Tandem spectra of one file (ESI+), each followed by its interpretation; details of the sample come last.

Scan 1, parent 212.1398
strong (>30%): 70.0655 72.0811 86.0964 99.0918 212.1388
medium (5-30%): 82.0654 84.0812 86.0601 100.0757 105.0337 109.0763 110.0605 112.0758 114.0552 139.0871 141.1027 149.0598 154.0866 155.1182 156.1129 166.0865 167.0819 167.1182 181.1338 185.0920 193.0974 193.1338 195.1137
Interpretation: Ion formula C10H18N3O2+; adduct and structure open. RT = 0.8 min.
Annotated peaks: m/z 212.1388 precursor; m/z 195.1137 C10H15N2O2+ loss of NH3; m/z 167.1182 C9H15N2O+ loss of CH3NO; m/z 167.0819 C8H11N2O2+ loss of C2H7N; m/z 166.0865 C9H12NO2+ loss of CH6N2; m/z 156.1129 C7H14N3O+ loss of C3H4O; m/z 155.1182 C8H15N2O+ loss of C2H3NO; m/z 154.0866 C8H12NO2+ loss of C2H6N2; m/z 141.1027 C7H13N2O+ loss of C3H5NO; m/z 139.0871 C7H11N2O+ loss of C3H7NO; m/z 114.0552 C5H8NO2+ loss of C5H10N2; m/z 112.0758 C6H10NO+ loss of C4H8N2O; m/z 110.0605 C6H8NO+ loss of C4H10N2O; m/z 109.0763 C6H9N2+ loss of C4H9NO2; m/z 105.0337 C7H5O+ loss of C3H13N3O; m/z 100.0757 C5H10NO+ loss of C5H8N2O; m/z 99.0918 C5H11N2+ loss of C5H7NO2; m/z 86.0964 C5H12N+ loss of C5H6N2O2; m/z 86.0601 C4H8NO+ loss of C6H10N2O; m/z 84.0812 C5H10N+ loss of C5H8N2O2; m/z 82.0654 C5H8N+ loss of C5H10N2O2; m/z 72.0811 C4H10N+ loss of C6H8N2O2; m/z 70.0655 C4H8N+ loss of C6H10N2O2

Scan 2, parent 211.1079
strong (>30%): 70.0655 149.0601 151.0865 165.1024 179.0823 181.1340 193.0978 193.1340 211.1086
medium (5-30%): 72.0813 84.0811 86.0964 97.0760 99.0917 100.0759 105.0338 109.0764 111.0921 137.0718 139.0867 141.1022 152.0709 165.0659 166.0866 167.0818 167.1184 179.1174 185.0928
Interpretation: Likely formula C10H14N2O3 ([M+H]+, ion C10H15N2O3+). RT = 0.8 min.
Annotated peaks: m/z 211.1086 precursor; m/z 193.0978 C10H13N2O2+ loss of H2O; m/z 185.0928 C8H13N2O3+ loss of C2H2; m/z 179.0823 C9H11N2O2+ loss of CH4O; m/z 167.1184 C9H15N2O+ loss of CO2; m/z 167.0818 C8H11N2O2+ loss of C2H4O; m/z 166.0866 C9H12NO2+ loss of CH3NO; m/z 165.1024 C9H13N2O+ loss of CH2O2; m/z 165.0659 C8H9N2O2+ loss of C2H6O; m/z 152.0709 C8H10NO2+ loss of C2H5NO; m/z 151.0865 C8H11N2O+ loss of C2H4O2; m/z 149.0601 C9H9O2+ loss of CH6N2O; m/z 141.1022 C7H13N2O+ loss of C3H2O2; m/z 139.0867 C7H11N2O+ loss of C3H4O2; m/z 137.0718 C7H9N2O+ loss of C3H6O2; m/z 111.0921 C6H11N2+ loss of C4H4O3; m/z 109.0764 C6H9N2+ loss of C4H6O3; m/z 105.0338 C7H5O+ loss of C3H10N2O2; m/z 100.0759 C5H10NO+ loss of C5H5NO2; m/z 99.0917 C5H11N2+ loss of C5H4O3; m/z 97.0760 C5H9N2+ loss of C5H6O3; m/z 86.0964 C5H12N+ loss of C5H3NO3; m/z 84.0811 C5H10N+ loss of C5H5NO3; m/z 72.0813 C4H10N+ loss of C6H5NO3; m/z 70.0655 C4H8N+ loss of C6H7NO3

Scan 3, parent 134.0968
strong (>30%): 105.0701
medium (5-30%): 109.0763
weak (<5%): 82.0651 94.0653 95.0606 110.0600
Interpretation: Ion formula C9H12N+; adduct and structure open. Possibly formed in the source. RT = 0.8 min.
Annotated peaks: m/z 105.0701 C8H9+ loss of CH3N; m/z 94.0653 C6H8N+ loss of C3H4

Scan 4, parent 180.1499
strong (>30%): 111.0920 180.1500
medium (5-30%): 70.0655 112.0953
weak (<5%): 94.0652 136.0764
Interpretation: Ion formula C10H18N3+; adduct and structure open. RT = 0.8 min.
Annotated peaks: m/z 180.1500 precursor; m/z 111.0920 C6H11N2+ loss of C4H7N; m/z 94.0652 C6H8N+ loss of C4H10N2; m/z 70.0655 C4H8N+ loss of C6H10N2

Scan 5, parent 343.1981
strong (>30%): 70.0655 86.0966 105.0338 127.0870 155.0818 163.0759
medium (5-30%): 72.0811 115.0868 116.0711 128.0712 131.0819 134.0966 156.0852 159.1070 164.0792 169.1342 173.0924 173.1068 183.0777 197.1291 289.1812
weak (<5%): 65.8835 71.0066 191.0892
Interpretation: Likely formula C15H26N4O5 ([M+H]+, ion C15H27N4O5+). RT = 0.8 min.
Annotated peaks: m/z 197.1291 C10H17N2O2+ loss of C5H10N2O3; m/z 183.0777 C8H11N2O3+ loss of C7H16N2O2; m/z 173.1068 C11H13N2+ loss of C4H14N2O5; m/z 173.0924 C7H13N2O3+ loss of C8H14N2O2; m/z 169.1342 C9H17N2O+ loss of C6H10N2O4; m/z 163.0759 C10H11O2+ loss of C5H16N4O3; m/z 155.0818 C7H11N2O2+ loss of C8H16N2O3; m/z 134.0966 C9H12N+; m/z 131.0819 C5H11N2O2+; m/z 128.0712 C6H10NO2+; m/z 127.0870 C6H11N2O+; m/z 116.0711 C5H10NO2+; m/z 115.0868 C5H11N2O+; m/z 105.0338 C7H5O+; m/z 86.0966 C5H12N+; m/z 72.0811 C4H10N+; m/z 70.0655 C4H8N+

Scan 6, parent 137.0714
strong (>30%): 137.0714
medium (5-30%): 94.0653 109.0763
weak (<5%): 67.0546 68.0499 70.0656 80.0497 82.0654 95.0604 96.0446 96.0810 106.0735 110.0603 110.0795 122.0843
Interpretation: Ion formula C7H9N2O+; adduct and structure open. RT = 0.9 min.
Annotated peaks: m/z 137.0714 precursor; m/z 110.0603 C6H8NO+ loss of HCN; m/z 109.0763 C6H9N2+ loss of CO; m/z 95.0604 C5H7N2+ loss of C2H2O; m/z 94.0653 C6H8N+ loss of HNCO; m/z 82.0654 C5H8N+ loss of C2HNO; m/z 80.0497 C5H6N+ loss of C2H3NO

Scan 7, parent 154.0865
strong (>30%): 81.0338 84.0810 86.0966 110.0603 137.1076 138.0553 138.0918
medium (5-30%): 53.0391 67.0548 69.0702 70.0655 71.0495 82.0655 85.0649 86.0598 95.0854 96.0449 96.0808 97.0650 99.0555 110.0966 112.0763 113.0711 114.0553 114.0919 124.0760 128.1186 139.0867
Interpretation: Ion formula C8H12NO2+; adduct and structure open. RT = 0.9 min.
Annotated peaks: m/z 138.0553 C7H8NO2+ loss of CH4; m/z 124.0760 C7H10NO+ loss of CH2O; m/z 114.0553 C5H8NO2+ loss of C3H4; m/z 112.0763 C6H10NO+ loss of C2H2O; m/z 110.0966 C7H12N+ loss of CO2; m/z 110.0603 C6H8NO+ loss of C2H4O; m/z 97.0650 C6H9O+ loss of C2H3NO; m/z 96.0808 C6H10N+ loss of C2H2O2; m/z 96.0449 C5H6NO+ loss of C3H6O; m/z 95.0854 C7H11+ loss of CHNO2; m/z 86.0598 C4H8NO+ loss of C4H4O; m/z 85.0649 C5H9O+ loss of C3H3NO; m/z 84.0810 C5H10N+ loss of C3H2O2; m/z 82.0655 C5H8N+ loss of C3H4O2; m/z 81.0338 C5H5O+ loss of C3H7NO; m/z 71.0495 C4H7O+ loss of C4H5NO; m/z 70.0655 C4H8N+ loss of C4H4O2; m/z 69.0702 C5H9+ loss of C3H3NO2; m/z 67.0548 C5H7+ loss of C3H5NO2; m/z 53.0391 C4H5+ loss of C4H7NO2

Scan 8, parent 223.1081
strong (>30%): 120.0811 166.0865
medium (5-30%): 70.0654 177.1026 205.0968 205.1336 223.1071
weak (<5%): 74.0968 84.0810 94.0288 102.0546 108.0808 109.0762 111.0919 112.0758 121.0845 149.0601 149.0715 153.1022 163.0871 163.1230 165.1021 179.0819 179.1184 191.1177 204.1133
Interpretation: [M+H]+ of C11H14N2O3. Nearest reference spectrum Glycyl-L-phenylalanine, NCC(=O)NC(Cc1ccccc1)C(=O)O; the fit is partial, so an isomer is as likely. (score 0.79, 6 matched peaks). RT = 0.9 min.
Annotated peaks: m/z 223.1071 precursor; m/z 205.0968 C11H13N2O2+ loss of H2O; m/z 177.1026 C10H13N2O+ loss of CH2O2; m/z 166.0865 C9H12NO2+ loss of C2H3NO; m/z 149.0601 C9H9O2+ loss of C2H6N2O; m/z 120.0811 C8H10N+ loss of C3H5NO3

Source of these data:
Organism or sample type: Homo sapiens
MS platform: Q Exactive
Material: tooth crown (enamel and dentin)
Method: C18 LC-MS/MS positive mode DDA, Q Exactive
Treatment: hydrogen peroxide bleaching
Dataset: phase 3 300 human teeth samples
Keywords: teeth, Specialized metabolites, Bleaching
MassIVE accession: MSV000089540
